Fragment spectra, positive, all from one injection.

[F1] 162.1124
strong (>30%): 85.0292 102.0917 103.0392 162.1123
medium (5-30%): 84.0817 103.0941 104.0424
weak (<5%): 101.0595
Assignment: The ion is C7H16NO3+. tR 14 s.
Fragment ions: 84.0817 = C5H10N+ loss of C2H6O3; 85.0292 = C4H5O2+ loss of C3H11NO; 101.0595 = C5H9O2+ loss of C2H7NO; 102.0917 = C5H12NO+ loss of C2H4O2; 103.0392 = C4H7O3+ loss of C3H9N; 162.1123 = C7H16NO3+ precursor

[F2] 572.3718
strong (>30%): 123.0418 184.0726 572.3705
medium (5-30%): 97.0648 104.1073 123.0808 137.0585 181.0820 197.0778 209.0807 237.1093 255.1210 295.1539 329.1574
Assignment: lysophosphatidylcholine; LPC 22:4; C30H54NO7P; [M+H]+. The chain is known only by its carbons and double bonds. tR 437 s.
Fragment ions: 97.0648 = C6H9O+; 104.1073 = C5H14NO+; 184.0726 = C9H12O4+•; 572.3705 = C30H55NO7P+ precursor

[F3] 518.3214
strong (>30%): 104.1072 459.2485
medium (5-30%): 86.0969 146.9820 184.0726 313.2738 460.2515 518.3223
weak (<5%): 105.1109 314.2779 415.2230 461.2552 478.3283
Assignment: Level 3: C24H50NO7P | [M+Na]+ | LPC 16:0 or isomer. The spectrum gives chain length, not branching or attachment site. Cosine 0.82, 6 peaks. tR 420 s.
Fragment ions: 86.0969 = C5H12N+; 104.1072 = C5H14NO+; 146.9820 = C2H5NaO4P+; 313.2738 = C19H37O3+; 415.2230 = C19H37NaO6P+; 459.2485 = C21H41NaO7P+ loss of C3H9N; 518.3223 = C24H50NNaO7P+ precursor

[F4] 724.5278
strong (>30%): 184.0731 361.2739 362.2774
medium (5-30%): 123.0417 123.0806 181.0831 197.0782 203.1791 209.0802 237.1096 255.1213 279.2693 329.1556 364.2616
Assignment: The ion is C41H75NO7P+. Class: Glycerophospholipids. tR 593 s.
Fragment ions: 184.0731 = C5H15NO4P+; 203.1791 = C15H23+; 279.2693 = C19H35O+; 329.1556 = C23H21O2+; 361.2739 = C23H37O3+; 364.2616 = C18H39NO4P+

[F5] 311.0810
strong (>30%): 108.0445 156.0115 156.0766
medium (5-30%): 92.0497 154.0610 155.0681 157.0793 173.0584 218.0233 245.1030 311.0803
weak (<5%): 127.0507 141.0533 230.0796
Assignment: The ion is C12H15N4O4S+. Class: Benzene and substituted derivatives. tR 263 s.
Fragment ions: 92.0497 = C6H6N+; 108.0445 = C6H6NO+; 154.0610 = C6H8N3O2+; 156.0115 = C6H6NO2S+; 156.0766 = C6H10N3O2+; 218.0233 = C6H8N3O4S+ loss of C6H7N; 245.1030 = C12H13N4O2+ loss of H2O2S; 311.0803 = C12H15N4O4S+ precursor

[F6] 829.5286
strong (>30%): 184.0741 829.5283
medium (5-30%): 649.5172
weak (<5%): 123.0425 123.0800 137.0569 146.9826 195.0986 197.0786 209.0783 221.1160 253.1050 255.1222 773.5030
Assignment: No confident match or formula. tR 525 s.

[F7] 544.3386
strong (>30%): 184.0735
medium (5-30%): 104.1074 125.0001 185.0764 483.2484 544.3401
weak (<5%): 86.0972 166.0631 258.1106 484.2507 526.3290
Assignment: lysophosphatidylcholine; LPC 20:4; C28H50NO7P; [M+H]+. The chain is known only by its carbons and double bonds. tR 408 s.
Fragment ions: 104.1074 = C5H14NO+; 125.0001 = C2H6O4P+; 184.0735 = C5H15NO4P+; 526.3290 = C28H49NO6P+ loss of H2O; 544.3401 = C28H51NO7P+ precursor

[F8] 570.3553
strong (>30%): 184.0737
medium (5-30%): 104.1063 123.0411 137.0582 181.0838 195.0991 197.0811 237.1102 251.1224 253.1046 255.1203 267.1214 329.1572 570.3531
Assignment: Lipid: LPC 22:5 (C30H52NO7P, [M+H]+). The chain is known only by its carbons and double bonds. tR 419 s.
Fragment ions: 104.1063 = C5H14NO+; 184.0737 = C5H15NO4P+; 570.3531 = C30H53NO7P+ precursor

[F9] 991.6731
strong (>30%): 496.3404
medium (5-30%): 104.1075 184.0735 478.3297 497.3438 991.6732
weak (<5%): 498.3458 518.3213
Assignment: The ion is C48H101N2O14P2+. tR 420 s.
Fragment ions: 104.1075 = C5H14NO+; 184.0735 = C5H15NO4P+; 478.3297 = C24H49NO6P+; 496.3404 = C24H51NO7P+; 991.6732 = C48H101N2O14P2+ precursor

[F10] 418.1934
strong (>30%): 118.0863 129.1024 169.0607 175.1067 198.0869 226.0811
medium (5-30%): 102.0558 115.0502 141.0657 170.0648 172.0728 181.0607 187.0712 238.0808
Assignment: C16H28N5O8+; most likely C16H27N5O8 as [M+H]+. No structure assigned. Class: Polypeptides. tR 24 s.
Ranked candidates for C16H27N5O8 [M+H]+: 0.21 CC(C)C(NC(=O)CNC(=O)CNC(=O)CNC(=O)C(N)CCC(=O)O)C(=O)O (in silico); 0.79 something else
Fragment ions: 102.0558 = C4H8NO2+; 115.0502 = C4H7N2O2+; 118.0863 = C5H12NO2+; 129.1024 = C6H13N2O+; 141.0657 = C6H9N2O2+; 169.0607 = C7H9N2O3+; 172.0728 = C6H10N3O3+; 181.0607 = C8H9N2O3+; 187.0712 = C7H11N2O4+; 198.0869 = C8H12N3O3+

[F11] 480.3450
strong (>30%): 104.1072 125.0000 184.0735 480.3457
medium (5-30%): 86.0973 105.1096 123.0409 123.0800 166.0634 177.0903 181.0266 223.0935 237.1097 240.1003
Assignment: C24H51NO6P+; most likely C24H50NO6P as [M+H]+. No structure assigned. tR 433 s.
Fragment ions: 86.0973 = C5H12N+; 104.1072 = C5H14NO+; 125.0000 = C2H6O4P+; 166.0634 = C5H13NO3P+; 181.0266 = C5H10O5P+; 184.0735 = C5H15NO4P+; 240.1003 = C8H19NO5P+; 480.3457 = C24H51NO6P+ precursor

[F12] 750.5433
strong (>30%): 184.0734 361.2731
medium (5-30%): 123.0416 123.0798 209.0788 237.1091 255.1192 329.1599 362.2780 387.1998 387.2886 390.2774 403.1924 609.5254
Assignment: The ion is C43H77NO7P+. tR 607 s.
Fragment ions: 184.0734 = C5H15NO4P+; 361.2731 = C23H37O3+; 387.2886 = C25H39O3+; 390.2774 = C20H41NO4P+; 609.5254 = C41H69O3+

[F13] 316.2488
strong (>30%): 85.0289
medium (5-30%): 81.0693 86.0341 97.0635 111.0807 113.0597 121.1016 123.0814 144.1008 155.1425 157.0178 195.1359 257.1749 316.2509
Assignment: Level 3: CAR 10:0 | C17H33NO4 | [M+H]+. The spectrum gives chain length, not branching or attachment site. tR 328 s.
Fragment ions: 81.0693 = C6H9+; 85.0289 = C4H5O2+; 111.0807 = C7H11O+; 113.0597 = C6H9O2+; 121.1016 = C9H13+; 155.1425 = C10H19O+; 257.1749 = C14H25O4+ loss of C3H9N; 316.2509 = C17H34NO4+ precursor

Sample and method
Study organism: Homo sapiens
MS platform: maXis
Preparation in this study: Ethanol extraction of food, fecal and plasma samples; C18 reversed-phase UHPLC, positive polarity, Bruker maXis Impact qTOF LC-MS/MS.
Extract: ethanol
Method: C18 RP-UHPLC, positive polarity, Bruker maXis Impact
Dataset: CIAO C18-LC-MS/MS Positive Polarity
